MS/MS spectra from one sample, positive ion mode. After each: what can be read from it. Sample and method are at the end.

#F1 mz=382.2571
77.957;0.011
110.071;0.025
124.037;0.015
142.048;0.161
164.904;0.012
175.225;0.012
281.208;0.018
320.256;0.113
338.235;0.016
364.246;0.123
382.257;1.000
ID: Fragment formulas: 364.246 C19H35NNaO4+, 320.256 C18H35NNaO2+, 281.208 C15H30NaO3+, 142.048 C4H9NNaO3+, 124.037 C4H7NNaO2+. Likely formula C19H37NO5 ([M+Na]+, ion C19H37NNaO5+). Class: Carboxylic acids and derivatives. Observed at 4.3 min.
Chance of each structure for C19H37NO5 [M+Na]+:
- CCCCCCCCCCCCC(O)CC(=O)NC(C(=O)O)C(C)O (in silico) (14%)
- something else (86%)

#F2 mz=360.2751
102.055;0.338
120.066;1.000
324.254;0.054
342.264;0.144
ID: Fragments: 342.264 C19H36NO4+, 324.254 C19H34NO3+, 120.066 C4H10NO3+, 102.055 C4H8NO2+. Likely formula C19H37NO5 ([M+H]+, ion C19H38NO5+). Class: Carboxylic acids and derivatives. Observed at 4.3 min.
Chance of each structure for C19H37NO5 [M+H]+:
- CC(O)C(NC(=O)CCCCCCCCCCCCCCO)C(=O)O (in silico) (9%)
- CCCCCCCCCCCCC(O)CC(=O)NC(C(=O)O)C(C)O (in silico) (5%)
- 4-hydroxy-2-(3-hydroxypentadecanoylamino)butanoic acid, CCCCCCCCCCCCC(O)CC(=O)NC(CCO)C(=O)O (in silico) (3%)
- something else (83%)

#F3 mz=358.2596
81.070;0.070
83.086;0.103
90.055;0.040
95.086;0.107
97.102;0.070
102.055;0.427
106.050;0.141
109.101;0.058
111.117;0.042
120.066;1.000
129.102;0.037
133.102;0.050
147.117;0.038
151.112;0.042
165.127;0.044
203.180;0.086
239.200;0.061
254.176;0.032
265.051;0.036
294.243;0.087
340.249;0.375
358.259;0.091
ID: Main product ions: 340.249 C19H34NO4+, 120.066 C4H10NO3+, 102.055 C4H8NO2+, 95.086 C7H11+. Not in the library, but it fragments like Thr-C12:0 (CCCCCCCCCCCC(=O)NC(C(=O)O)C(C)O) offset by +56.0262 = +C3H4O. Formula C19H35NO5, [M+H]+. The scaffold is a hypothesis. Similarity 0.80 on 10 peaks. Observed at 4.3 min.

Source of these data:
Organism or sample type: Bacillus subtilis
Mass spectrometer: Q Exactive
Data set: Bacillus-Fungus interaction IV
MassIVE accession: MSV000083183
